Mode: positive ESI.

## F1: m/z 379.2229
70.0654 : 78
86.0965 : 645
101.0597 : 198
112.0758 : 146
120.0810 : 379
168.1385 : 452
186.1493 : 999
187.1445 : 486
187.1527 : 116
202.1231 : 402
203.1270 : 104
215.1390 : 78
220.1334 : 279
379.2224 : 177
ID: Ion C20H31N2O5+, likely [M+H]+ of C20H30N2O5; structure open. tR 2.7 min.
Fragment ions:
  m/z 70.0654 C4H8N+
  m/z 86.0965 C5H12N+
  m/z 101.0597 C5H9O2+
  m/z 112.0758 C6H10NO+
  m/z 120.0810 C8H10N+
  m/z 168.1385 C10H18NO+
  m/z 186.1493 C10H20NO2+
  m/z 187.1445 C9H19N2O2+
  m/z 202.1231 C13H16NO+
  m/z 215.1390 C10H19N2O3+
  m/z 220.1334 C13H18NO2+
  m/z 379.2224 C20H31N2O5+ (precursor)

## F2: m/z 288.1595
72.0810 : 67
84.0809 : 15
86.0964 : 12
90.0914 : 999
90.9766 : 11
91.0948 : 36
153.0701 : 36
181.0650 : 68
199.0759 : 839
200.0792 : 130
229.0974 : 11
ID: Ion C17H22NO3+, likely [M+H]+ of C17H21NO3; structure open. Class: Benzene and substituted derivatives. tR 2.7 min.
Fragment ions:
  m/z 72.0810 C4H10N+
  m/z 90.0914 C4H12NO+
  m/z 199.0759 C13H11O2+ (C4H11NO lost)

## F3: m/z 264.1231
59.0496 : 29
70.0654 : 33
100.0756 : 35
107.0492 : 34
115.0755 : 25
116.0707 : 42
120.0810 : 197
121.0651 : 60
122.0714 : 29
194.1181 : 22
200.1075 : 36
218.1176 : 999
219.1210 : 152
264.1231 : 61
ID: Ion C14H18NO4+, likely [M+H]+ of C14H17NO4; structure open. Class: Carboxylic acids and derivatives. tR 2.7 min.
Fragment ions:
  m/z 116.0707 C5H10NO2+
  m/z 120.0810 C8H10N+
  m/z 121.0651 C8H9O+
  m/z 218.1176 C13H16NO2+ (CH2O2 lost)
  m/z 264.1231 C14H18NO4+ (precursor)

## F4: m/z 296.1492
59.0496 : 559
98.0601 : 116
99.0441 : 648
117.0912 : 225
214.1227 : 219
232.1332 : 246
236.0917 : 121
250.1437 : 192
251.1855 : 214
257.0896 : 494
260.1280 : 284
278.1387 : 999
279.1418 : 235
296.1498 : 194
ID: Ion C15H22NO5+, likely [M+H]+ of C15H21NO5; structure open. tR 2.7 min.
Fragment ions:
  m/z 59.0496 C3H7O+
  m/z 98.0601 C5H8NO+
  m/z 99.0441 C5H7O2+
  m/z 117.0912 C6H13O2+
  m/z 214.1227 C14H16NO+ (CH6O4 lost)
  m/z 232.1332 C14H18NO2+ (CH2O2 + H2O lost)
  m/z 236.0917 C12H14NO4+ (C3H8O lost)
  m/z 250.1437 C14H20NO3+ (CH2O2 lost)
  m/z 260.1280 C15H18NO3+ (2 H2O lost)
  m/z 278.1387 C15H20NO4+ (H2O lost)
  m/z 296.1498 C15H22NO5+ (precursor)

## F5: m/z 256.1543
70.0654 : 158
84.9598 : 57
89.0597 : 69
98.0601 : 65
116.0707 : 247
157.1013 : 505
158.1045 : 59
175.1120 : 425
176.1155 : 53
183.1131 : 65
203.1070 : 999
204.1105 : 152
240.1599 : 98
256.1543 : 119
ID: Composition C13H22NO4+; not identified further. tR 2.8 min.
Fragment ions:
  m/z 89.0597 C4H9O2+
  m/z 157.1013 C12H13+ (CH9NO4 lost)
  m/z 175.1120 C12H15O+ (CH7NO3 lost)
  m/z 203.1070 C13H15O2+ (2 H2O + NH3 lost)
  m/z 256.1543 C13H22NO4+ (precursor)

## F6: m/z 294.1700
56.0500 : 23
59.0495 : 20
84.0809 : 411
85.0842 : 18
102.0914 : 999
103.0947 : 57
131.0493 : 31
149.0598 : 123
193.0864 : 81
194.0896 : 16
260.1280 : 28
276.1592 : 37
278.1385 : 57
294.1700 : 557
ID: Composition C16H24NO4+; not identified further. tR 2.8 min.
Fragment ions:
  m/z 84.0809 C5H10N+
  m/z 102.0914 C5H12NO+
  m/z 149.0598 C9H9O2+
  m/z 193.0864 C11H13O3+
  m/z 278.1385 C15H20NO4+ (CH4 lost)
  m/z 294.1700 C16H24NO4+ (precursor)

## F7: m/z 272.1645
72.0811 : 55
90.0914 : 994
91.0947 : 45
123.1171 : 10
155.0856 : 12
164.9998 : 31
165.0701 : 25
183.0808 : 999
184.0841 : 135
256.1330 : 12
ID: Ion C17H22NO2+, likely [M+H]+ of C17H21NO2; structure open. Class: Benzene and substituted derivatives. tR 2.9 min.
Fragment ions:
  m/z 72.0811 C4H10N+
  m/z 90.0914 C4H12NO+
  m/z 183.0808 C13H11O+ (C4H11NO lost)
Chance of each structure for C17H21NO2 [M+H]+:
  17% CN(C)CCOC(c1ccccc1)c1ccccc1O (in silico)
  83% not listed

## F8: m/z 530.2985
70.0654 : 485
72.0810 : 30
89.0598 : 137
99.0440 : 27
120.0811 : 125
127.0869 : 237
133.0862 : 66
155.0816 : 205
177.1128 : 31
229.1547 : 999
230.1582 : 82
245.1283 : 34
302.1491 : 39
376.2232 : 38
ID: Ion C27H40N5O6+, likely [M+H]+ of C27H39N5O6; structure open. Class: Polypeptides. tR 3.0 min.
Fragment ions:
  m/z 70.0654 C4H8N+
  m/z 120.0811 C8H10N+
  m/z 127.0869 C6H11N2O+
  m/z 155.0816 C7H11N2O2+
  m/z 229.1547 C11H21N2O3+
Chance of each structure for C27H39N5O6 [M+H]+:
  49% CCC(C)C(NC(=O)C1CCCN1C(=O)C(Cc1ccccc1)NC(=O)C1CCCN1C(=O)CN)C(=O)O
  21% CC(C)CC(NC(=O)C1CCCN1C(=O)C(Cc1ccccc1)NC(=O)C1CCCN1C(=O)CN)C(=O)O
  30% not listed

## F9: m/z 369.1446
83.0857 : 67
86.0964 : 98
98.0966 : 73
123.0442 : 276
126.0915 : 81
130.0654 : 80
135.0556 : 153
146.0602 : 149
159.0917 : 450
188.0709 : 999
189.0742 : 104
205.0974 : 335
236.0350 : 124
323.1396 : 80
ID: Ion C20H21N2O5+, likely [M+H]+ of C20H20N2O5; structure open. Class: Carboxylic acids and derivatives. tR 3.3 min.
Fragment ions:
  m/z 83.0857 C6H11+
  m/z 86.0964 C5H12N+
  m/z 98.0966 C6H12N+
  m/z 123.0442 C7H7O2+
  m/z 126.0915 C7H12NO+
  m/z 130.0654 C9H8N+
  m/z 135.0556 C7H7N2O+
  m/z 146.0602 C9H8NO+
  m/z 159.0917 C10H11N2+
  m/z 188.0709 C11H10NO2+
  m/z 205.0974 C11H13N2O2+
  m/z 323.1396 C19H19N2O3+ (CH2O2 lost)
Chance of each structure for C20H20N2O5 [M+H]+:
  20% O=C(CCc1ccc(O)c(O)c1)NC(Cc1c[nH]c2ccccc12)C(=O)O (in silico)
  80% not listed

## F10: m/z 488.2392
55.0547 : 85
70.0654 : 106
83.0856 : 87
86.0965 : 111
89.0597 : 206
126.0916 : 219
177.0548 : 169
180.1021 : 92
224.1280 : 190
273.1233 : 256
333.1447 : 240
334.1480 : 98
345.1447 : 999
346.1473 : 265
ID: Composition C25H34N3O7+; not identified further. tR 3.3 min.
Fragment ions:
  m/z 55.0547 C4H7+
  m/z 70.0654 C4H8N+
  m/z 83.0856 C6H11+
  m/z 86.0965 C5H12N+
  m/z 126.0916 C7H12NO+
  m/z 177.0548 C10H9O3+
  m/z 180.1021 C10H14NO2+
  m/z 224.1280 C12H18NO3+
  m/z 273.1233 C15H17N2O3+
  m/z 333.1447 C17H21N2O5+
  m/z 345.1447 C18H21N2O5+

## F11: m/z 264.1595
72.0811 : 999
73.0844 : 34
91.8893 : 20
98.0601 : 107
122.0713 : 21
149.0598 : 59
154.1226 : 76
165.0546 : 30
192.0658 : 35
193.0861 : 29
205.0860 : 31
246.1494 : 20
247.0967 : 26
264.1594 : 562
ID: Composition C15H22NO3+; not identified further. tR 3.3 min.
Fragment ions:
  m/z 72.0811 C4H10N+
  m/z 98.0601 C5H8NO+
  m/z 149.0598 C9H9O2+
  m/z 154.1226 C9H16NO+
  m/z 264.1594 C15H22NO3+ (precursor)

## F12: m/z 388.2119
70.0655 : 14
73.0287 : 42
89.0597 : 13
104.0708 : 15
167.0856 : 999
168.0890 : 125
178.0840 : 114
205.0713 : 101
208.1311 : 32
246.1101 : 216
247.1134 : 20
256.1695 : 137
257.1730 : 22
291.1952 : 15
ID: Composition C22H30NO5+; not identified further. tR 3.3 min.
Fragment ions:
  m/z 73.0287 C3H5O2+
  m/z 167.0856 C13H11+
  m/z 256.1695 C17H22NO+

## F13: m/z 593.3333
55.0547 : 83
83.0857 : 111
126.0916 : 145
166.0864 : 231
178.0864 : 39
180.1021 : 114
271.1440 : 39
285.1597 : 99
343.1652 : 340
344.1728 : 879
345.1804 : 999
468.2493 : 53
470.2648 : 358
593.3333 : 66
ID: Ion C33H45N4O6+, likely [M+H]+ of C33H44N4O6; structure open. Class: Tetrapyrroles and derivatives. tR 3.4 min.
Fragment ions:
  m/z 55.0547 C4H7+
  m/z 83.0857 C6H11+
  m/z 126.0916 C7H12NO+
  m/z 166.0864 C9H12NO2+
  m/z 180.1021 C10H14NO2+
  m/z 285.1597 C17H21N2O2+
  m/z 343.1652 C19H23N2O4+
  m/z 344.1728 C19H24N2O4+•
  m/z 345.1804 C19H25N2O4+
  m/z 468.2493 C26H34N3O5+
  m/z 470.2648 C26H36N3O5+
  m/z 593.3333 C33H45N4O6+ (precursor)
Chance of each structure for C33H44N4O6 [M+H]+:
  49% Urobilinogen, CCC1=C(C)C(Cc2[nH]c(Cc3[nH]c(CC4NC(=O)C(C)=C4CC)c(C)c3CCC(=O)O)c(CCC(=O)O)c2C)NC1=O
  3% CCC1=C(C)C(Cc2[nH]c(Cc3[nH]c(CC4NC(=O)C(CC)=C4C)c(C)c3CCC(=O)O)c(CCC(=O)O)c2C)NC1=O
  3% CCC=C(C)C(Cc1[nH]c(C=C2N=C(CC3NC(=O)C(C)=C3CC)C(C)=C2CCC(=O)O)c(CCC(=O)O)c1C)NC=O
  45% not listed

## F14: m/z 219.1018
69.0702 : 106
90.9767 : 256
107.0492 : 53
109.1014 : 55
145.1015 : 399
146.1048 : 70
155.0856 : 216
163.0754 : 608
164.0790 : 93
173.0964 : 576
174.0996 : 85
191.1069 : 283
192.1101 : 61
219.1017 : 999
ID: Composition C13H15O3+; not identified further. Class: Phenylpropanoic acids. tR 3.5 min.
Fragment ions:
  m/z 69.0702 C5H9+
  m/z 107.0492 C7H7O+
  m/z 145.1015 C11H13+ (C2H2O3 lost)
  m/z 155.0856 C12H11+ (CH2O2 + H2O lost)
  m/z 163.0754 C10H11O2+ (C3H4O lost)
  m/z 173.0964 C12H13O+ (CH2O2 lost)
  m/z 191.1069 C12H15O2+ (CO lost)
  m/z 219.1017 C13H15O3+ (precursor)

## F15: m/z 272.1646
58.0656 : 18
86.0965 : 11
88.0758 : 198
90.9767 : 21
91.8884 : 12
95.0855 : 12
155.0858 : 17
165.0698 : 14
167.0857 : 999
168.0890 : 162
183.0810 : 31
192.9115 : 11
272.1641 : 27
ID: C17H21NO2, seen as [M+H]+. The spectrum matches Diphenhydramine-N-oxide, C[N+](C)([O-])CCOC(c1ccccc1)c1ccccc1 (MSI level 2). tR 3.5 min.
Fragment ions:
  m/z 58.0656 C3H8N+ dimethyliminium
  m/z 88.0758 C4H10NO+ from *CC[N+](C)(C)[O-]
  m/z 155.0858 C12H11+
  m/z 167.0857 C13H11+ from *C(c1ccccc1)c1ccccc1
  m/z 272.1641 C17H22NO2+ (precursor)

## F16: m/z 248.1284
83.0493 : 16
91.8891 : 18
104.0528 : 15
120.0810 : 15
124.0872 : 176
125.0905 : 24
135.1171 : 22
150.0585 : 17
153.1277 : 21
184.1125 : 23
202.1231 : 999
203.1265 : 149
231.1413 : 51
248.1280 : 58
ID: Ion C14H18NO3+, likely [M+H]+ of C14H17NO3; structure open. Class: Carboxylic acids and derivatives. tR 3.6 min.
Fragment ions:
  m/z 202.1231 C13H16NO+ (CH2O2 lost)
  m/z 248.1280 C14H18NO3+ (precursor)

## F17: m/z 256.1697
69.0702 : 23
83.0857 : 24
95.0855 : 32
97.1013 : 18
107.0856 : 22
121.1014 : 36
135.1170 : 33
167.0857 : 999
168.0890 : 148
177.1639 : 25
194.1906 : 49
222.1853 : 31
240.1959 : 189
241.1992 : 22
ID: Composition C17H22NO+; not identified further. Class: Benzene and substituted derivatives. tR 3.6 min.
Fragment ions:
  m/z 167.0857 C13H11+ (C4H11NO lost)

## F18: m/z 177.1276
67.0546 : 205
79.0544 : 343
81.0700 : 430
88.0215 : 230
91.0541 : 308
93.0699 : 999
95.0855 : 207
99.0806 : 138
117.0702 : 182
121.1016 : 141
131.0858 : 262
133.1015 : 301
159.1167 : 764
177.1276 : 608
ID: Composition C12H17O+; not identified further. tR 3.7 min.
Fragment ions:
  m/z 67.0546 C5H7+
  m/z 79.0544 C6H7+ (C6H10O lost)
  m/z 81.0700 C6H9+ (C6H8O lost)
  m/z 91.0541 C7H7+ (C5H10O lost)
  m/z 93.0699 C7H9+ (C5H8O lost)
  m/z 95.0855 C7H11+ (C5H6O lost)
  m/z 99.0806 C6H11O+ (C6H6 lost)
  m/z 117.0702 C9H9+ (C3H8O lost)
  m/z 121.1016 C9H13+ (C3H4O lost)
  m/z 131.0858 C10H11+ (C2H6O lost)
  m/z 133.1015 C10H13+ (C2H4O lost)
  m/z 159.1167 C12H15+ (H2O lost)
  m/z 177.1276 C12H17O+ (precursor)

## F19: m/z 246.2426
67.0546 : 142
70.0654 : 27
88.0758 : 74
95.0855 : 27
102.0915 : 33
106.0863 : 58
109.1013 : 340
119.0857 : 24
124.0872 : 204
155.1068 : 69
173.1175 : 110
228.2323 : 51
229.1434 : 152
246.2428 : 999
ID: Composition C14H32NO2+; not identified further. tR 3.7 min.
Fragment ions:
  m/z 67.0546 C5H7+
  m/z 95.0855 C7H11+
  m/z 109.1013 C8H13+
  m/z 228.2323 C14H30NO+ (H2O lost)
  m/z 246.2428 C14H32NO2+ (precursor)

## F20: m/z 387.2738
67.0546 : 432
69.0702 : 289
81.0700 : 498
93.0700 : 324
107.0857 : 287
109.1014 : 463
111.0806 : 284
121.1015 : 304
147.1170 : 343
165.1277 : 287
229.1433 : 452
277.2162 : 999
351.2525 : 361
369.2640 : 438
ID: Ion C21H39O6+, likely [M+H]+ of C21H38O6; structure open. tR 3.7 min.
Fragment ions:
  m/z 67.0546 C5H7+
  m/z 69.0702 C5H9+
  m/z 81.0700 C6H9+
  m/z 93.0700 C7H9+
  m/z 107.0857 C8H11+
  m/z 109.1014 C8H13+
  m/z 111.0806 C7H11O+
  m/z 121.1015 C9H13+
  m/z 147.1170 C11H15+
  m/z 165.1277 C11H17O+
  m/z 229.1433 C12H21O4+
  m/z 277.2162 C18H29O2+
  m/z 351.2525 C21H35O4+ (2 H2O lost)
  m/z 369.2640 C21H37O5+ (H2O lost)

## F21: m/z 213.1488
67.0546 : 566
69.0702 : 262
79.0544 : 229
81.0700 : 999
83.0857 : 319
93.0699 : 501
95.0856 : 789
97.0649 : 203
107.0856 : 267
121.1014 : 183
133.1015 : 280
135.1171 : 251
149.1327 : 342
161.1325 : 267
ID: Composition C12H21O3+; not identified further. tR 3.8 min.
Fragment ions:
  m/z 67.0546 C5H7+
  m/z 69.0702 C5H9+
  m/z 79.0544 C6H7+
  m/z 81.0700 C6H9+
  m/z 83.0857 C6H11+
  m/z 93.0699 C7H9+
  m/z 95.0856 C7H11+
  m/z 97.0649 C6H9O+
  m/z 107.0856 C8H11+
  m/z 121.1014 C9H13+ (C3H8O3 lost)
  m/z 133.1015 C10H13+ (C2H8O3 lost)
  m/z 135.1171 C10H15+ (C2H6O3 lost)
  m/z 149.1327 C11H17+ (CH2O2 + H2O lost)

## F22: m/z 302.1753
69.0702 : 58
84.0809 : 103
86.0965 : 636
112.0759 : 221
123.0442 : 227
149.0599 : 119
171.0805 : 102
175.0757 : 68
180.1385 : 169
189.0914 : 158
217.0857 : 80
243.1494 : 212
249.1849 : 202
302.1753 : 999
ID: Ion C18H24NO3+, likely [M+H]+ of C18H23NO3; structure open. tR 4.0 min.
Fragment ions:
  m/z 69.0702 C5H9+
  m/z 84.0809 C5H10N+
  m/z 86.0965 C5H12N+
  m/z 112.0759 C6H10NO+
  m/z 123.0442 C7H7O2+
  m/z 149.0599 C9H9O2+
  m/z 171.0805 C12H11O+
  m/z 175.0757 C11H11O2+
  m/z 180.1385 C11H18NO+
  m/z 189.0914 C12H13O2+
  m/z 217.0857 C13H13O3+ (C5H11N lost)
  m/z 302.1753 C18H24NO3+ (precursor)
Chance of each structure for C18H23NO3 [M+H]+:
  22% O=C(C=CC=CCCc1ccc(O)c(O)c1)N1CCCCC1 (in silico)
  78% not listed

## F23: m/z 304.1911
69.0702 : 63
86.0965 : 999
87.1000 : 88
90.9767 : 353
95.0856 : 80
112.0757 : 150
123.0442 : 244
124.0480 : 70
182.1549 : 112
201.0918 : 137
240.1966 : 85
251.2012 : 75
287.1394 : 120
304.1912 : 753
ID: Composition C18H26NO3+; not identified further. tR 4.1 min.
Fragment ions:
  m/z 69.0702 C5H9+
  m/z 86.0965 C5H12N+
  m/z 95.0856 C7H11+
  m/z 112.0757 C6H10NO+
  m/z 123.0442 C7H7O2+
  m/z 182.1549 C11H20NO+
  m/z 201.0918 C13H13O2+
  m/z 304.1912 C18H26NO3+ (precursor)

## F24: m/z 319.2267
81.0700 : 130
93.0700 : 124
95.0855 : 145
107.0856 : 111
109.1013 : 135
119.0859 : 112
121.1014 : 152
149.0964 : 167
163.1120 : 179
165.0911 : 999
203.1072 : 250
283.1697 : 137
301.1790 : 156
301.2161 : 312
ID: Composition C20H31O3+; not identified further. tR 4.3 min.
Fragment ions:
  m/z 81.0700 C6H9+
  m/z 93.0700 C7H9+
  m/z 95.0855 C7H11+
  m/z 107.0856 C8H11+
  m/z 109.1013 C8H13+
  m/z 119.0859 C9H11+
  m/z 121.1014 C9H13+
  m/z 149.0964 C10H13O+
  m/z 163.1120 C11H15O+
  m/z 165.0911 C10H13O2+
  m/z 203.1072 C13H15O2+
  m/z 301.2161 C20H29O2+ (H2O lost)

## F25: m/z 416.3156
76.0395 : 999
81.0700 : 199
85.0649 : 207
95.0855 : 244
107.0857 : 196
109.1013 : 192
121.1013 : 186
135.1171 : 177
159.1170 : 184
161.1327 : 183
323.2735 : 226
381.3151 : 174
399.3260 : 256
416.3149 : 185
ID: Composition C26H42NO3+; not identified further. Class: Steroids and steroid derivatives. tR 4.3 min.
Fragment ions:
  m/z 76.0395 C2H6NO2+
  m/z 81.0700 C6H9+
  m/z 85.0649 C5H9O+
  m/z 95.0855 C7H11+
  m/z 107.0857 C8H11+
  m/z 109.1013 C8H13+
  m/z 121.1013 C9H13+
  m/z 135.1171 C10H15+
  m/z 159.1170 C12H15+
  m/z 161.1327 C12H17+
  m/z 323.2735 C24H35+ (C2H7NO3 lost)
  m/z 416.3149 C26H42NO3+ (precursor)

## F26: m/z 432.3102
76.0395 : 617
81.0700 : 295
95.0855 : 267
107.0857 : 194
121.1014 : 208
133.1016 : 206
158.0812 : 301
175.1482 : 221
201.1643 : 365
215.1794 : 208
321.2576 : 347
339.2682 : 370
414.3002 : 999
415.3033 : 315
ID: Composition C26H42NO4+; not identified further. Class: Steroids and steroid derivatives. tR 4.4 min.
Fragment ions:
  m/z 76.0395 C2H6NO2+
  m/z 81.0700 C6H9+
  m/z 95.0855 C7H11+
  m/z 107.0857 C8H11+
  m/z 121.1014 C9H13+
  m/z 133.1016 C10H13+
  m/z 158.0812 C7H12NO3+
  m/z 175.1482 C13H19+
  m/z 201.1643 C15H21+
  m/z 215.1794 C16H23+
  m/z 321.2576 C24H33+
  m/z 339.2682 C24H35O+ (C2H7NO3 lost)
  m/z 414.3002 C26H40NO3+ (H2O lost)

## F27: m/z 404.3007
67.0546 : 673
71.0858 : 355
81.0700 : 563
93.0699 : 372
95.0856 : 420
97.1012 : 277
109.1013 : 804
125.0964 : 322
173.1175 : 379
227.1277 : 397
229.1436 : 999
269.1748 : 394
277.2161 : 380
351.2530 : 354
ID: Ion C21H42NO6+, likely [M+NH4]+ of C21H38O6; structure open. tR 4.5 min.
Fragment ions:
  m/z 67.0546 C5H7+
  m/z 71.0858 C5H11+
  m/z 81.0700 C6H9+
  m/z 93.0699 C7H9+
  m/z 95.0856 C7H11+
  m/z 97.1012 C7H13+
  m/z 109.1013 C8H13+
  m/z 125.0964 C8H13O+
  m/z 173.1175 C9H17O3+
  m/z 229.1436 C12H21O4+
  m/z 277.2161 C18H29O2+
  m/z 351.2530 C21H35O4+ (2 H2O + NH3 lost)

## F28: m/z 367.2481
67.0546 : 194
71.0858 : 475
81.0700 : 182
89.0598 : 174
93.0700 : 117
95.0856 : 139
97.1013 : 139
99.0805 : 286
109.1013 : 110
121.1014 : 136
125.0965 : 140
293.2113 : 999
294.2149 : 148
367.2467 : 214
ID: Composition C21H35O5+; not identified further. tR 4.7 min.
Fragment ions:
  m/z 67.0546 C5H7+
  m/z 71.0858 C5H11+
  m/z 81.0700 C6H9+
  m/z 93.0700 C7H9+
  m/z 95.0856 C7H11+
  m/z 97.1013 C7H13+
  m/z 99.0805 C6H11O+
  m/z 109.1013 C8H13+
  m/z 121.1014 C9H13+
  m/z 125.0965 C8H13O+
  m/z 293.2113 C18H29O3+ (C3H6O2 lost)
  m/z 367.2467 C21H35O5+ (precursor)

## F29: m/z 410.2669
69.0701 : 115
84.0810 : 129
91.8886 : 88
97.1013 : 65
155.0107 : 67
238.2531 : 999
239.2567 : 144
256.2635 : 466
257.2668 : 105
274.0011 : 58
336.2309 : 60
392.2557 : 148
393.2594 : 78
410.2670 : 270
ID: Lipid LPE O-14:1 (C19H40NO6P, [M+H]+); chains and positions are not fixed. tR 4.8 min.
Fragment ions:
  m/z 69.0701 C5H9+
  m/z 84.0810 C5H10N+
  m/z 97.1013 C7H13+
  m/z 155.0107 C3H8O5P+
  m/z 238.2531 C16H32N+
  m/z 256.2635 C16H34NO+
  m/z 336.2309 C16H35NO4P+ (C3H6O2 lost)
  m/z 392.2557 C19H39NO5P+ (H2O lost)
  m/z 410.2670 C19H41NO6P+ (precursor)

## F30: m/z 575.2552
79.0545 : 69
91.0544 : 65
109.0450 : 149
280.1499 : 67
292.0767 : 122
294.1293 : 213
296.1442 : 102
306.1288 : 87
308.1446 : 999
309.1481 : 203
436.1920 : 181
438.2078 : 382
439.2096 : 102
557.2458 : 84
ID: Ion C33H36FN2O6+, likely [M+H]+ of C33H35FN2O6; structure open. tR 4.8 min.
Fragment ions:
  m/z 91.0544 C7H7+
  m/z 109.0450 C7H6F+
  m/z 280.1499 C19H19FN+
  m/z 294.1293 C19H17FNO+
  m/z 557.2458 C33H34FN2O5+ (H2O lost)
Chance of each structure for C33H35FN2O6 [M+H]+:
  30% CC(C)C1(C(=O)Nc2ccccc2)C(=O)N(CCC(O)CC(O)CC(=O)O)C(c2ccc(F)cc2)=C1c1ccccc1
  3% CC(C)c1c(C(=O)Nc2ccccc2)c(-c2ccccc2O)c(-c2ccc(F)cc2)n1CCC(O)CC(O)CC(=O)O (in silico)
  67% not listed

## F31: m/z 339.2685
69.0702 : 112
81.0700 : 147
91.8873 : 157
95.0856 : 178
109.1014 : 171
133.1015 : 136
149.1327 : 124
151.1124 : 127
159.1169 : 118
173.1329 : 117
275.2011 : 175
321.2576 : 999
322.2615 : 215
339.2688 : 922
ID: Tentative composition C24H35O+. tR 5.0 min.
Fragment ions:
  m/z 69.0702 C5H9+
  m/z 81.0700 C6H9+
  m/z 95.0856 C7H11+
  m/z 109.1014 C8H13+
  m/z 133.1015 C10H13+
  m/z 149.1327 C11H17+
  m/z 151.1124 C10H15O+
  m/z 159.1169 C12H15+
  m/z 173.1329 C13H17+
  m/z 321.2576 C24H33+ (H2O lost)
  m/z 339.2688 C24H35O+ (precursor)

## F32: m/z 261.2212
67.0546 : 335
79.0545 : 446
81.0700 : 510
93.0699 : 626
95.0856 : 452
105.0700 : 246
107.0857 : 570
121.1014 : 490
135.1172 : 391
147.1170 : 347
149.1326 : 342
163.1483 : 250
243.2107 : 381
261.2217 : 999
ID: Composition C18H29O+; not identified further. tR 5.0 min.
Fragment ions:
  m/z 67.0546 C5H7+
  m/z 79.0545 C6H7+
  m/z 81.0700 C6H9+
  m/z 93.0699 C7H9+
  m/z 95.0856 C7H11+
  m/z 105.0700 C8H9+
  m/z 107.0857 C8H11+
  m/z 121.1014 C9H13+
  m/z 135.1172 C10H15+
  m/z 147.1170 C11H15+
  m/z 149.1326 C11H17+
  m/z 163.1483 C12H19+ (C6H10O lost)
  m/z 243.2107 C18H27+ (H2O lost)
  m/z 261.2217 C18H29O+ (precursor)

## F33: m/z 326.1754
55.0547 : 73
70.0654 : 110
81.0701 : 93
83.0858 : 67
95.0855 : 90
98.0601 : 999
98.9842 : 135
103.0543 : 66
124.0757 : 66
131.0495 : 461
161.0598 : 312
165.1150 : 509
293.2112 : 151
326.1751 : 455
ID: Composition C20H24NO3+; not identified further. Class: Benzodioxoles. tR 5.1 min.
Fragment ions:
  m/z 55.0547 C4H7+
  m/z 70.0654 C4H8N+
  m/z 81.0701 C6H9+
  m/z 83.0858 C6H11+
  m/z 95.0855 C7H11+
  m/z 98.0601 C5H8NO+
  m/z 103.0543 C8H7+
  m/z 124.0757 C7H10NO+
  m/z 131.0495 C9H7O+
  m/z 161.0598 C10H9O2+
  m/z 165.1150 C10H15NO+•
  m/z 326.1751 C20H24NO3+ (precursor)
